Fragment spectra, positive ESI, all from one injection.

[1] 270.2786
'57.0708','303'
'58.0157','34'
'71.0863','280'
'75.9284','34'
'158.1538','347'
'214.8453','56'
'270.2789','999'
Likely formula C17H35NO ([M+H]+, ion C17H36NO+). Confidence 0.97. Retention time: 42.3 min.
Chance of each structure for C17H35NO [M+H]+: N,N-bis(2-ethylhexyl)formamide, CCCCC(CC)CN(C=O)CC(CC)CCCC, p=0.24; N,N-dioctylformamide, CCCCCCCCN(C=O)CCCCCCCC, p=0.06; N-octylnonanamide, CCCCCCCCNC(=O)CCCCCCCC, p=0.04; not listed, p=0.66
Annotated peaks: 57.0708 C4H9+; 71.0863 C5H11+; 158.1538 C9H20NO+; 270.2789 C17H36NO+ precursor

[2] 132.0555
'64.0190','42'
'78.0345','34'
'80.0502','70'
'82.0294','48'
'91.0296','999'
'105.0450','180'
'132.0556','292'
Composition C7H6N3+; not identified further. Confidence 1.00. Retention time: 54.9 min.
Annotated peaks: 64.0190 C4H2N+; 91.0296 C5H3N2+; 105.0450 C6H5N2+; 132.0556 C7H6N3+ precursor

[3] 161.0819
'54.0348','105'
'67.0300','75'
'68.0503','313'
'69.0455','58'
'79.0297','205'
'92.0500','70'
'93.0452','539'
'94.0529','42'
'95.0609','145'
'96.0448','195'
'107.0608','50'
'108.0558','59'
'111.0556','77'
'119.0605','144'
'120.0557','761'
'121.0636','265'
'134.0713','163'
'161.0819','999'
Composition C8H9N4+; not identified further. Confidence 1.00. Retention time: 55.0 min.
Annotated peaks: 54.0348 C3H4N+; 67.0300 C3H3N2+; 68.0503 C4H6N+; 69.0455 C3H5N2+; 79.0297 C4H3N2+; 92.0500 C6H6N+; 93.0452 C5H5N2+; 95.0609 C5H7N2+; 107.0608 C6H7N2+; 108.0558 C5H6N3+; 119.0605 C7H7N2+; 120.0557 C6H6N3+; 121.0636 C6H7N3+•; 134.0713 C7H8N3+; 161.0819 C8H9N4+ precursor

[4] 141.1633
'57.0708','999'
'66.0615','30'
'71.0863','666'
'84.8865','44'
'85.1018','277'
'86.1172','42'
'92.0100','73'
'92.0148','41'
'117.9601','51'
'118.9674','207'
Composition C10H21+; not identified further. Confidence 0.99. Retention time: 54.4 min.
Annotated peaks: 57.0708 C4H9+; 71.0863 C5H11+; 85.1018 C6H13+

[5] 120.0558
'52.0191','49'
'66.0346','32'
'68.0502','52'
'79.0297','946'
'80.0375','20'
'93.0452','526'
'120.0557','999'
Composition C6H6N3+; not identified further. Confidence 1.00. Retention time: 54.8 min.
Annotated peaks: 52.0191 C3H2N+; 79.0297 C4H3N2+; 93.0452 C5H5N2+; 120.0557 C6H6N3+ precursor

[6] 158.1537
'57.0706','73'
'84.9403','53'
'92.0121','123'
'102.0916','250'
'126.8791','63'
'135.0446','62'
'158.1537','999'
Likely formula C9H19NO ([M+H]+, ion C9H20NO+). Confidence 0.94. Retention time: 38.5 min.
Chance of each structure for C9H19NO [M+H]+: N,N-dibutylformamide, CCCCN(C=O)CCCC, p=0.23; N-tert-butyl-2,2-dimethylpropanamide, CC(C)(C)NC(=O)C(C)(C)C, p=0.04; not listed, p=0.73
Annotated peaks: 57.0706 C4H9+; 102.0916 C5H12NO+; 158.1537 C9H20NO+ precursor

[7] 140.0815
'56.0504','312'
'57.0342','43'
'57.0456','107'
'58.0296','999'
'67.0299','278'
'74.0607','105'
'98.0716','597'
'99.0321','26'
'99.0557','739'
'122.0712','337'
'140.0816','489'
Composition C6H10N3O+; not identified further. Confidence 1.00. Retention time: 54.9 min.
Annotated peaks: 56.0504 C3H6N+; 57.0342 C3H5O+; 57.0456 C2H5N2+; 58.0296 C2H4NO+; 67.0299 C3H3N2+; 74.0607 C3H8NO+; 98.0716 C4H8N3+; 99.0557 C4H7N2O+; 122.0712 C6H8N3+; 140.0816 C6H10N3O+ precursor

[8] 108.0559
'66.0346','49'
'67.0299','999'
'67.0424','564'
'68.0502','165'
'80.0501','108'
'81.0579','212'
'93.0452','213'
Composition C5H6N3+; not identified further. Confidence 0.97. Retention time: 54.9 min.
Annotated peaks: 66.0346 C4H4N+; 67.0299 C3H3N2+; 68.0502 C4H6N+

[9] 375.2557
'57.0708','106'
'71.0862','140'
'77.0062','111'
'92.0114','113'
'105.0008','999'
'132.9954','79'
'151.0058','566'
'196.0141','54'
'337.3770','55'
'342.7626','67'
Likely formula C20H38O4S ([M+H]+, ion C20H39O4S+). Confidence 0.98. Retention time: 46.1 min.
Annotated peaks: 57.0708 C4H9+; 71.0862 C5H11+; 77.0062 C2H5OS+; 105.0008 C3H5O2S+; 132.9954 C4H5O3S+; 151.0058 C4H7O4S+

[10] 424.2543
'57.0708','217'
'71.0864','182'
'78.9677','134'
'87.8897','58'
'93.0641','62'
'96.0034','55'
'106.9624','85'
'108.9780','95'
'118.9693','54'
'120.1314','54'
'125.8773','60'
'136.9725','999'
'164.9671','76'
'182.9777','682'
Likely formula C20H38O4S2 ([M+NH4]+, ion C20H42NO4S2+). Confidence 0.92. Retention time: 47.0 min.
Chance of each structure for C20H38O4S2 [M+NH4]+: CCCCC(CC)COC(=O)CSSCC(=O)OCC(CC)CCCC, p=0.21; CC(C)CCCCCOC(=O)CSSCC(=O)OCCCCCC(C)C, p=0.07; octyl 2-[(2-octoxy-2-oxoethyl)disulfanyl]acetate, CCCCCCCCOC(=O)CSSCC(=O)OCCCCCCCC, p=0.04; CCCCCC(CC)OC(=O)CSSCC(=O)OC(CC)CCCCC, p=0.04; not listed, p=0.64
Annotated peaks: 57.0708 C4H9+; 71.0864 C5H11+; 78.9677 CH3S2+; 106.9624 C2H3OS2+; 108.9780 C2H5OS2+; 136.9725 C3H5O2S2+; 164.9671 C4H5O3S2+; 182.9777 C4H7O4S2+

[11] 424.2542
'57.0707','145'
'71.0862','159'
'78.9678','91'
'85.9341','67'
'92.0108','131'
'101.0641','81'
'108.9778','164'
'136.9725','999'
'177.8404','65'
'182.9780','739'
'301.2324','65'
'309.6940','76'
Likely formula C20H38O4S2 ([M+NH4]+, ion C20H42NO4S2+). Confidence 0.92. Retention time: 47.6 min.
Chance of each structure for C20H38O4S2 [M+NH4]+: CCCCC(CC)COC(=O)CSSCC(=O)OCC(CC)CCCC, p=0.21; CC(C)CCCCCOC(=O)CSSCC(=O)OCCCCCC(C)C, p=0.07; octyl 2-[(2-octoxy-2-oxoethyl)disulfanyl]acetate, CCCCCCCCOC(=O)CSSCC(=O)OCCCCCCCC, p=0.04; CCCCCC(CC)OC(=O)CSSCC(=O)OC(CC)CCCCC, p=0.04; not listed, p=0.64
Annotated peaks: 57.0707 C4H9+; 71.0862 C5H11+; 78.9678 CH3S2+; 108.9778 C2H5OS2+; 136.9725 C3H5O2S2+; 182.9780 C4H7O4S2+

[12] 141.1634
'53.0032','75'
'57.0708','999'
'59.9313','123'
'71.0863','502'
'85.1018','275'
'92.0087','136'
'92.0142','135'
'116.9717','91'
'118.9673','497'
Composition C10H21+; not identified further. Confidence 0.99. Retention time: 53.7 min.
Annotated peaks: 57.0708 C4H9+; 71.0863 C5H11+; 85.1018 C6H13+

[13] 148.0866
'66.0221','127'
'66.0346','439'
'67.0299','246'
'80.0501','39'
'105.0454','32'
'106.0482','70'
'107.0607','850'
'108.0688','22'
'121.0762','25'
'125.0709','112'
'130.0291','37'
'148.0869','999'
Composition C8H10N3+; not identified further. Confidence 1.00. Retention time: 54.9 min.
Annotated peaks: 66.0221 C3H2N2+•; 66.0346 C4H4N+; 67.0299 C3H3N2+; 80.0501 C5H6N+; 107.0607 C6H7N2+; 148.0869 C8H10N3+ precursor

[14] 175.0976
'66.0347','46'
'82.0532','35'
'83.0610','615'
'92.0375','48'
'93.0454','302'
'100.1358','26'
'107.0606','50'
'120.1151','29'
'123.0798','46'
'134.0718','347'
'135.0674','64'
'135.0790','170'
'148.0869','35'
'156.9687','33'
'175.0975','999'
Composition C9H11N4+; not identified further. Confidence 0.99. Retention time: 54.9 min.
Annotated peaks: 66.0347 C4H4N+; 83.0610 C4H7N2+; 93.0454 C5H5N2+; 107.0606 C6H7N2+; 134.0718 C7H8N3+; 135.0674 C6H7N4+; 135.0790 C7H9N3+•; 148.0869 C8H10N3+; 175.0975 C9H11N4+ precursor

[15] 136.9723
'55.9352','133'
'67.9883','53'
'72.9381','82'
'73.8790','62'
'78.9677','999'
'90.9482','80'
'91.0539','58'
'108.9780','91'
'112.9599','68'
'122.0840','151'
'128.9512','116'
Composition C3H5O2S2+; not identified further. May be an in-source fragment. Confidence 0.98. Retention time: 47.2 min.
Annotated peaks: 78.9677 CH3S2+; 108.9780 C2H5OS2+

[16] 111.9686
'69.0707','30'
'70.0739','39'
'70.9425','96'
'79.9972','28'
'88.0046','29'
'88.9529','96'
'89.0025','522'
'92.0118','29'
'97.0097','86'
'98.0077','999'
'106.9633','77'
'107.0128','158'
Unknown. Retention time: 38.0 min.

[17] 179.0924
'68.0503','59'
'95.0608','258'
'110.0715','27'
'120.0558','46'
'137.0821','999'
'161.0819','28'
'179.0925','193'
Likely formula C8H10N4O ([M+H]+, ion C8H11N4O+). Confidence 0.91. Retention time: 54.9 min.
Annotated peaks: 68.0503 C4H6N+; 95.0608 C5H7N2+; 120.0558 C6H6N3+; 137.0821 C6H9N4+; 179.0925 C8H11N4O+ precursor

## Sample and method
MS platform: Q Exactive
Run details: method: iterative inclusion list acquisition; run type: pooled QC
Dataset: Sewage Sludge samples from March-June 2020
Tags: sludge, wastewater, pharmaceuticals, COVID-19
